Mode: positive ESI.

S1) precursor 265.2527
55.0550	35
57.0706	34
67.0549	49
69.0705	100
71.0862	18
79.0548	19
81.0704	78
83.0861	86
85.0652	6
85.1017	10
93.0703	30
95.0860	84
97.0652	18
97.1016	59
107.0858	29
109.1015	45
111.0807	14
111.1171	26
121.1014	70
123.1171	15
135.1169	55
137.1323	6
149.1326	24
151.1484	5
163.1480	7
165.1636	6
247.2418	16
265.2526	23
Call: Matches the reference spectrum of FA 18:1: C18H34O2, ion [M+H-H2O]+. Class: fatty acid. It comes off at 7.5 min.
Peak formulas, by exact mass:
- 55.0550 C4H7+
- 57.0706 C4H9+
- 67.0549 C5H7+
- 69.0705 C5H9+
- 71.0862 C5H11+
- 79.0548 C6H7+
- 81.0704 C6H9+
- 83.0861 C6H11+
- 85.0652 C5H9O+
- 85.1017 C6H13+
- 93.0703 C7H9+
- 95.0860 C7H11+
- 97.0652 C6H9O+
- 97.1016 C7H13+
- 107.0858 C8H11+
- 109.1015 C8H13+
- 111.0807 C7H11O+
- 111.1171 C8H15+
- 123.1171 C9H15+
- 135.1169 C10H15+
- 137.1323 C10H17+
- 149.1326 C11H17+
- 151.1484 C11H19+
- 163.1480 C12H19+
- 165.1636 C12H21+
- 247.2418 C18H31+
- 265.2526 precursor

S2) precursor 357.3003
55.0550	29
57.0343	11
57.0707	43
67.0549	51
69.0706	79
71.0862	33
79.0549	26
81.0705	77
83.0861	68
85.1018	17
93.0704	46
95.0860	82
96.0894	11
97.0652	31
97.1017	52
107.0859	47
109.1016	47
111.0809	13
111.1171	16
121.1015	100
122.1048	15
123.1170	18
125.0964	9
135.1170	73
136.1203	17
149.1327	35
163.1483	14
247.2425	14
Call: C21H40O4, seen as [M+H]+: MG 18:1. Class: monoacylglycerol. It comes off at 7.5 min.
Peak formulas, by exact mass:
- 55.0550 C4H7+
- 57.0343 C3H5O+
- 57.0707 C4H9+
- 67.0549 C5H7+
- 69.0706 C5H9+
- 71.0862 C5H11+
- 79.0549 C6H7+
- 81.0705 C6H9+
- 83.0861 C6H11+
- 85.1018 C6H13+
- 93.0704 C7H9+
- 95.0860 C7H11+
- 97.0652 C6H9O+
- 97.1017 C7H13+
- 107.0859 C8H11+
- 109.1016 C8H13+
- 111.0809 C7H11O+
- 111.1171 C8H15+
- 123.1170 C9H15+
- 125.0964 C8H13O+
- 135.1170 C10H15+
- 149.1327 C11H17+
- 163.1483 C12H19+
- 247.2425 C18H31+

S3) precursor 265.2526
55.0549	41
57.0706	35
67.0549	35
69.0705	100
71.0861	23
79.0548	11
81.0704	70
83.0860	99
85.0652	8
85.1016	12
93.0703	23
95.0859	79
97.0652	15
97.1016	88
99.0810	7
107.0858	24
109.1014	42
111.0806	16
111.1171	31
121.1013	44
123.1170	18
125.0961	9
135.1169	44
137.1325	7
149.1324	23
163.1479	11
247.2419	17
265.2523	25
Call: FA 18:1, C18H34O2, [M+H-H2O]+ (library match). Compound class: fatty acid. It comes off at 7.3 min.
Peak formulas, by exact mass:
- 55.0549 C4H7+
- 57.0706 C4H9+
- 67.0549 C5H7+
- 69.0705 C5H9+
- 71.0861 C5H11+
- 79.0548 C6H7+
- 81.0704 C6H9+
- 83.0860 C6H11+
- 85.0652 C5H9O+
- 85.1016 C6H13+
- 93.0703 C7H9+
- 95.0859 C7H11+
- 97.0652 C6H9O+
- 97.1016 C7H13+
- 99.0810 C6H11O+
- 107.0858 C8H11+
- 109.1014 C8H13+
- 111.0806 C7H11O+
- 111.1171 C8H15+
- 123.1170 C9H15+
- 125.0961 C8H13O+
- 135.1169 C10H15+
- 137.1325 C10H17+
- 149.1324 C11H17+
- 163.1479 C12H19+
- 247.2419 C18H31+
- 265.2523 precursor

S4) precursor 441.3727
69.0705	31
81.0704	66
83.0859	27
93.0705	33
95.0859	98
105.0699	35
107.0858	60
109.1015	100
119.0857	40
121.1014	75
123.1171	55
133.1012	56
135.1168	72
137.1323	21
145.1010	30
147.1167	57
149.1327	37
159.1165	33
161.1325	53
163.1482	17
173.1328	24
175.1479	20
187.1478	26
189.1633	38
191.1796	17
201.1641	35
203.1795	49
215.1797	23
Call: [M+H-2H2O]+, C30H52O4, CC(C)=CCCC(C)(O)C1CCC2(C)C1C(O)CC1C3(C)CCC(O)C(C)(C)C3C(O)CC12C, Protopanaxatriol [level 2]. Compound class: Lipids and lipid-like molecules > Prenol lipids. It comes off at 7.1 min.
Peak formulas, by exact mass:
- 69.0705 C5H9+
- 81.0704 C6H9+
- 83.0859 C6H11+
- 93.0705 C7H9+
- 95.0859 C7H11+
- 105.0699 C8H9+
- 107.0858 C8H11+
- 109.1015 C8H13+
- 119.0857 C9H11+
- 123.1171 C9H15+
- 133.1012 C10H13+
- 135.1168 C10H15+
- 145.1010 C11H13+
- 147.1167 C11H15+
- 149.1327 C11H17+
- 159.1165 C12H15+
- 161.1325 C12H17+
- 163.1482 C12H19+
- 173.1328 C13H17+
- 175.1479 C13H19+
- 187.1478 C14H19+
- 189.1633 C14H21+
- 201.1641 C15H21+

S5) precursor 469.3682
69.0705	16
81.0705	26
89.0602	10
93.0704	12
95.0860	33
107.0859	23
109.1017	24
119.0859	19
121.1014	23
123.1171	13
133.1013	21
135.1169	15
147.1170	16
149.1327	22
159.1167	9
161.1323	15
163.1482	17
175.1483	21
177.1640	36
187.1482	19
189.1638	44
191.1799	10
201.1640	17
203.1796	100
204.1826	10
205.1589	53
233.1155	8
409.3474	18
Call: Formula C31H48O3, ion [M+H]+. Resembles methyl betulonate (C=C(C)C1CCC2(C(=O)OC)CCC3(C)C(CCC4C5(C)CCC(=O)C(C)(C)C5CCC43C)C12) but not peak for peak; possibly an isomer. (Lipids and lipid-like molecules > Prenol lipids). It comes off at 7.4 min.
Peak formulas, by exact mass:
- 69.0705 C5H9+
- 81.0705 C6H9+
- 93.0704 C7H9+
- 95.0860 C7H11+
- 107.0859 C8H11+
- 109.1017 C8H13+
- 119.0859 C9H11+
- 123.1171 C9H15+
- 133.1013 C10H13+
- 135.1169 C10H15+
- 147.1170 C11H15+
- 149.1327 C11H17+
- 159.1167 C12H15+
- 161.1323 C12H17+
- 163.1482 C12H19+
- 175.1483 C13H19+
- 177.1640 C13H21+
- 187.1482 C14H19+
- 189.1638 C14H21+
- 191.1799 C14H23+
- 201.1640 C15H21+
- 203.1796 C15H23+
- 409.3474 C29H45O+

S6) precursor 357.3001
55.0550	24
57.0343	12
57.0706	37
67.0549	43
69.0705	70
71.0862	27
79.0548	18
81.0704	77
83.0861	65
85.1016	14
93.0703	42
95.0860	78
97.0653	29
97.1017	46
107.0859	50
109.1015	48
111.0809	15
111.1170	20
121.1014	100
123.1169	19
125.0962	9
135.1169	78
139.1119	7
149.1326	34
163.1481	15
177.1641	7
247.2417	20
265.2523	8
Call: [M+H]+ of MG 18:1, C21H40O4; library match, given at the level the spectrum supports. (monoacylglycerol). It comes off at 7.5 min.
Peak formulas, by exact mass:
- 55.0550 C4H7+
- 57.0343 C3H5O+
- 57.0706 C4H9+
- 67.0549 C5H7+
- 69.0705 C5H9+
- 71.0862 C5H11+
- 79.0548 C6H7+
- 81.0704 C6H9+
- 83.0861 C6H11+
- 85.1016 C6H13+
- 93.0703 C7H9+
- 95.0860 C7H11+
- 97.0653 C6H9O+
- 97.1017 C7H13+
- 107.0859 C8H11+
- 109.1015 C8H13+
- 111.0809 C7H11O+
- 111.1170 C8H15+
- 123.1169 C9H15+
- 125.0962 C8H13O+
- 135.1169 C10H15+
- 139.1119 C9H15O+
- 149.1326 C11H17+
- 163.1481 C12H19+
- 177.1641 C13H21+
- 247.2417 C18H31+
- 265.2523 C18H33O+

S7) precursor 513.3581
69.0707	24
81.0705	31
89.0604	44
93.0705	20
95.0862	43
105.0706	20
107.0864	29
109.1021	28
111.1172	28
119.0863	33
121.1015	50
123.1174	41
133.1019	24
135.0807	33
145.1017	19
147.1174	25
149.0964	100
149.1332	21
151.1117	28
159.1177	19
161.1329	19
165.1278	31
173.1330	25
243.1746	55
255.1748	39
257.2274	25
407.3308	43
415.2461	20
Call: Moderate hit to AKBA, CC(=O)OC1CCC2(C)C(CCC3(C)C2C(=O)C=C2C4C(C)C(C)CCC4(C)CCC23C)C1(C)C(=O)O; C32H48O5 as [M+H]+. The formula is firmer than the structure. (Prenol lipids). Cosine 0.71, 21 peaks. It comes off at 7.3 min.
Peak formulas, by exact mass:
- 69.0707 C5H9+
- 81.0705 C6H9+
- 93.0705 C7H9+
- 95.0862 C7H11+
- 105.0706 C8H9+
- 107.0864 C8H11+
- 109.1021 C8H13+
- 119.0863 C9H11+
- 123.1174 C9H15+
- 133.1019 C10H13+
- 135.0807 C9H11O+
- 145.1017 C11H13+
- 147.1174 C11H15+
- 149.0964 C10H13O+
- 159.1177 C12H15+
- 161.1329 C12H17+
- 173.1330 C13H17+

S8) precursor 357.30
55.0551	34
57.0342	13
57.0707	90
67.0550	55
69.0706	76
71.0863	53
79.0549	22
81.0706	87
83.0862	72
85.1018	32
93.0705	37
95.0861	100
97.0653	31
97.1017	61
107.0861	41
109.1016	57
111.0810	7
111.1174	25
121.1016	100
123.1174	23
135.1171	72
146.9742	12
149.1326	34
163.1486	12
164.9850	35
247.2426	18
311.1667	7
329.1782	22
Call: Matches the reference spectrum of MG 18:1: C21H40O4, ion [M+H]+. Belongs to monoacylglycerol. It comes off at 7.4 min.
Peak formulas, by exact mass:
- 55.0551 C4H7+
- 57.0342 C3H5O+
- 57.0707 C4H9+
- 67.0550 C5H7+
- 69.0706 C5H9+
- 71.0863 C5H11+
- 79.0549 C6H7+
- 81.0706 C6H9+
- 83.0862 C6H11+
- 85.1018 C6H13+
- 93.0705 C7H9+
- 95.0861 C7H11+
- 97.0653 C6H9O+
- 97.1017 C7H13+
- 107.0861 C8H11+
- 109.1016 C8H13+
- 111.0810 C7H11O+
- 111.1174 C8H15+
- 123.1174 C9H15+
- 135.1171 C10H15+
- 149.1326 C11H17+
- 163.1486 C12H19+
- 247.2426 C18H31+

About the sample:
Source: Euphorbiaceae
Mass spectrometer: Q-Exactive Plus
Preparation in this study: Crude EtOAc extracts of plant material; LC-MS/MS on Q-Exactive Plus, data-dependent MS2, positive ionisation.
Setting: New Caledonia
Material: plant crude extract
Method: Q-Exactive Plus, ddMS2, positive mode
Extract: ethyl acetate
Project: New Caledonian Euphorbiaceae part2
Repository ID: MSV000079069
